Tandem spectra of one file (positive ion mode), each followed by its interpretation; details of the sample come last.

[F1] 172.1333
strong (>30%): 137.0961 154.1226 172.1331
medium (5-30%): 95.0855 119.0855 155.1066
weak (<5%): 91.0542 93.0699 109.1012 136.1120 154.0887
Neutral formula C9H17NO2 ([M+H]+); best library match gabapentin, SMILES NCC1(CC(=O)O)CCCCC1. Belongs to Carboxylic acids and derivatives. Observed at 3.0 min.
Annotated peaks: 91.0542 C7H7+ (C2H11NO2 lost) | 93.0699 C7H9+ (C2H9NO2 lost) | 95.0855 C7H11+ (C2H7NO2 lost) | 109.1012 C8H13+ (CH5NO2 lost) | 119.0855 C9H11+ (2 H2O + NH3 lost) | 137.0961 C9H13O+ (H2O + NH3 lost) | 154.1226 C9H16NO+ (H2O lost) | 155.1066 C9H15O2+ (NH3 lost) | 172.1331 C9H18NO2+ (precursor)

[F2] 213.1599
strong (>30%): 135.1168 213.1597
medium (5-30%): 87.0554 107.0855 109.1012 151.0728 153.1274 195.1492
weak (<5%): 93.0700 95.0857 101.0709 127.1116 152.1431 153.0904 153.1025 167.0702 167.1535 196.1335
The ion is C11H21N2O2+. Observed at 3.0 min.
Annotated peaks: 87.0554 C3H7N2O+ | 93.0700 C7H9+ | 107.0855 C8H11+ | 109.1012 C8H13+ | 135.1168 C10H15+ (CH6N2O2 lost) | 153.1274 C10H17O+ (CH4N2O lost) | 195.1492 C11H19N2O+ (H2O lost) | 213.1597 C11H21N2O2+ (precursor)

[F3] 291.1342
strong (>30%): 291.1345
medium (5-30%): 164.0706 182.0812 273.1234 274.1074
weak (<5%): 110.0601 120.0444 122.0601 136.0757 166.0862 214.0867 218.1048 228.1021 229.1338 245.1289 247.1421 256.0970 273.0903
The ion is C15H19N2O4+. Observed at 3.0 min.
Annotated peaks: 110.0601 C6H8NO+ | 120.0444 C7H6NO+ | 122.0601 C7H8NO+ | 136.0757 C8H10NO+ | 164.0706 C9H10NO2+ | 166.0862 C9H12NO2+ | 182.0812 C9H12NO3+ | 214.0867 C13H12NO2+ (C2H7NO2 lost) | 228.1021 C14H14NO2+ (CH5NO2 lost) | 229.1338 C14H17N2O+ (CH2O3 lost) | 245.1289 C14H17N2O2+ (CH2O2 lost) | 256.0970 C15H14NO3+ (H2O + NH3 lost) | 273.1234 C15H17N2O3+ (H2O lost) | 274.1074 C15H16NO4+ (NH3 lost) | 291.1345 C15H19N2O4+ (precursor)

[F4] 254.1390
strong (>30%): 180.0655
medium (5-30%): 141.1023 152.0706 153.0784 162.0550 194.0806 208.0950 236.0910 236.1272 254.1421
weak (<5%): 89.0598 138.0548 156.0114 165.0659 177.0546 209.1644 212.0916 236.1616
Ion C13H20NO4+, likely [M+H]+ of C13H19NO4; structure open. Observed at 3.0 min.
Annotated peaks: 152.0706 C8H10NO2+ | 153.0784 C8H11NO2+• | 177.0546 C10H9O3+ (C3H11NO lost) | 180.0655 C9H10NO3+ (C4H10O lost) | 194.0806 C10H12NO3+ (C3H8O lost) | 212.0916 C10H14NO4+ (C3H6 lost) | 236.1272 C13H18NO3+ (H2O lost)

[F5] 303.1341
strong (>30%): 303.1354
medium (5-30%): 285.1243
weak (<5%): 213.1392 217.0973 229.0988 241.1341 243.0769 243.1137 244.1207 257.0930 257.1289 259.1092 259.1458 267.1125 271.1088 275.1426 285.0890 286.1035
The ion is C16H19N2O4+. Observed at 3.2 min.
Annotated peaks: 213.1392 C14H17N2+ (C2H2O4 lost) | 217.0973 C12H13N2O2+ (C4H6O2 lost) | 241.1341 C15H17N2O+ (CH2O3 lost) | 243.0769 C13H11N2O3+ (C3H8O lost) | 243.1137 C14H15N2O2+ (C2H4O2 lost) | 257.0930 C14H13N2O3+ (C2H6O lost) | 257.1289 C15H17N2O2+ (CH2O2 lost) | 267.1125 C16H15N2O2+ (2 H2O lost) | 285.1243 C16H17N2O3+ (H2O lost) | 303.1354 C16H19N2O4+ (precursor)

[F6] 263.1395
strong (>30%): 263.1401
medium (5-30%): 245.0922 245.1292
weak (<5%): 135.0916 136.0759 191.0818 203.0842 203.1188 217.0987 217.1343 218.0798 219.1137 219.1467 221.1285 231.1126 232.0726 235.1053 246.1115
The ion is C14H19N2O3+. Observed at 3.2 min.
Annotated peaks: 135.0916 C8H11N2+ | 136.0759 C8H10NO+ | 191.0818 C10H11N2O2+ (C4H8O lost) | 203.1188 C12H15N2O+ (C2H4O2 lost) | 217.1343 C13H17N2O+ (CH2O2 lost) | 219.1137 C12H15N2O2+ (C2H4O lost) | 221.1285 C12H17N2O2+ (C2H2O lost) | 231.1126 C13H15N2O2+ (CH4O lost) | 245.1292 C14H17N2O2+ (H2O lost) | 246.1115 C14H16NO3+ (NH3 lost) | 263.1401 C14H19N2O3+ (precursor)

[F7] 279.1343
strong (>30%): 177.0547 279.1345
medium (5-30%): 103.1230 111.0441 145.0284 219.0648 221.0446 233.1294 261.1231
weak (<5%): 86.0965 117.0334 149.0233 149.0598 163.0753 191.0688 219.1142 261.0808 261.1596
Ion C14H19N2O4+, likely [M+H]+ of C14H18N2O4; structure open. Observed at 3.2 min.
Annotated peaks: 86.0965 C5H12N+ | 111.0441 C6H7O2+ | 145.0284 C9H5O2+ | 149.0233 C8H5O3+ | 177.0547 C10H9O3+ | 219.0648 C12H11O4+ (C2H8N2 lost) | 233.1294 C13H17N2O2+ (CH2O2 lost) | 261.1231 C14H17N2O3+ (H2O lost) | 279.1345 C14H19N2O4+ (precursor)

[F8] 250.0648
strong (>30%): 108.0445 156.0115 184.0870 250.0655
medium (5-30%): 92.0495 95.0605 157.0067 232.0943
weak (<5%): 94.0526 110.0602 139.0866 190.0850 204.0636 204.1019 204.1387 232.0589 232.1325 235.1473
C11H11N3O2S, seen as [M+H]+. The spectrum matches Sulfapyridine, Nc1ccc(S(=O)(=O)Nc2ccccn2)cc1 (MSI level 2). Stereochemistry is not determined. (Benzenoids > Benzene and substituted derivatives). Observed at 3.2 min.
Annotated peaks: 92.0495 C6H6N+ from *c1ccc(N)cc1 | 95.0605 C5H7N2+ from *Nc1ccccn1 | 108.0445 C6H6NO+ | 156.0115 C6H6NO2S+ from *S(=O)(=O)c1ccc(N)cc1 | 157.0067 C5H5N2O2S+ from *S(=O)(=O)Nc1ccccn1 | 184.0870 C11H10N3+ (H2O2S lost) | 250.0655 C11H12N3O2S+ (precursor)

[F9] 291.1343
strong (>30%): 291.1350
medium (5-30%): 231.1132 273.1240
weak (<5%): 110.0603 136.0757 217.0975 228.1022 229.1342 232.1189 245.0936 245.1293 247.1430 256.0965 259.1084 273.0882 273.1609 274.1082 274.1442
The ion is C15H19N2O4+. Observed at 3.2 min.
Annotated peaks: 110.0603 C6H8NO+ | 136.0757 C8H10NO+ | 217.0975 C12H13N2O2+ (C3H6O2 lost) | 228.1022 C14H14NO2+ (CH5NO2 lost) | 229.1342 C14H17N2O+ (CH2O3 lost) | 231.1132 C13H15N2O2+ (C2H4O2 lost) | 245.1293 C14H17N2O2+ (CH2O2 lost) | 256.0965 C15H14NO3+ (H2O + NH3 lost) | 259.1084 C14H15N2O3+ (CH4O lost) | 273.1240 C15H17N2O3+ (H2O lost) | 274.1082 C15H16NO4+ (NH3 lost) | 291.1350 C15H19N2O4+ (precursor)

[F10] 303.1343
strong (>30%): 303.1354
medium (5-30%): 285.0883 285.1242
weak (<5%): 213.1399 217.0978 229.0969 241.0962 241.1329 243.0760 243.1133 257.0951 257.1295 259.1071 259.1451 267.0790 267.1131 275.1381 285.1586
The ion is C16H19N2O4+. Observed at 3.3 min.
Annotated peaks: 217.0978 C12H13N2O2+ (C4H6O2 lost) | 229.0969 C13H13N2O2+ (C3H6O2 lost) | 241.0962 C14H13N2O2+ (C2H6O2 lost) | 241.1329 C15H17N2O+ (CH2O3 lost) | 243.0760 C13H11N2O3+ (C3H8O lost) | 243.1133 C14H15N2O2+ (C2H4O2 lost) | 259.1071 C14H15N2O3+ (C2H4O lost) | 259.1451 C15H19N2O2+ (CO2 lost) | 267.1131 C16H15N2O2+ (2 H2O lost) | 275.1381 C15H19N2O3+ (CO lost) | 285.1242 C16H17N2O3+ (H2O lost) | 303.1354 C16H19N2O4+ (precursor)

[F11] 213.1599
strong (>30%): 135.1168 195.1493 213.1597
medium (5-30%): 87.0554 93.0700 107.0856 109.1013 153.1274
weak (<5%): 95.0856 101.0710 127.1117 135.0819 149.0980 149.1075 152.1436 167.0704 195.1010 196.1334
The ion is C11H21N2O2+. Observed at 3.3 min.
Annotated peaks: 87.0554 C3H7N2O+ | 93.0700 C7H9+ | 107.0856 C8H11+ | 109.1013 C8H13+ | 135.1168 C10H15+ (CH6N2O2 lost) | 153.1274 C10H17O+ (CH4N2O lost) | 195.1493 C11H19N2O+ (H2O lost) | 213.1597 C11H21N2O2+ (precursor)

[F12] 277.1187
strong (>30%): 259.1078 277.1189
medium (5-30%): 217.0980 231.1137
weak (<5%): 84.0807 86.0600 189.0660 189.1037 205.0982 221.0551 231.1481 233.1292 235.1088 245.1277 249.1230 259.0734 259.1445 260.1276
The ion is C14H17N2O4+. Observed at 3.4 min.
Annotated peaks: 217.0980 C12H13N2O2+ (C2H4O2 lost) | 231.1137 C13H15N2O2+ (CH2O2 lost) | 233.1292 C13H17N2O2+ (CO2 lost) | 249.1230 C13H17N2O3+ (CO lost) | 259.1078 C14H15N2O3+ (H2O lost) | 277.1189 C14H17N2O4+ (precursor)

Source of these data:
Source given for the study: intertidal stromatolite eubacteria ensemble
Instrument: Q Exactive
Study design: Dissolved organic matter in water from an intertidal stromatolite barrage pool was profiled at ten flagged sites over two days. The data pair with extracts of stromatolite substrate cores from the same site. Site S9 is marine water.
Site: S1
Setting: stromatolite barrage pool
Method: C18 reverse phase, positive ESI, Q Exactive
Material: pool water (dissolved organic matter)
Title: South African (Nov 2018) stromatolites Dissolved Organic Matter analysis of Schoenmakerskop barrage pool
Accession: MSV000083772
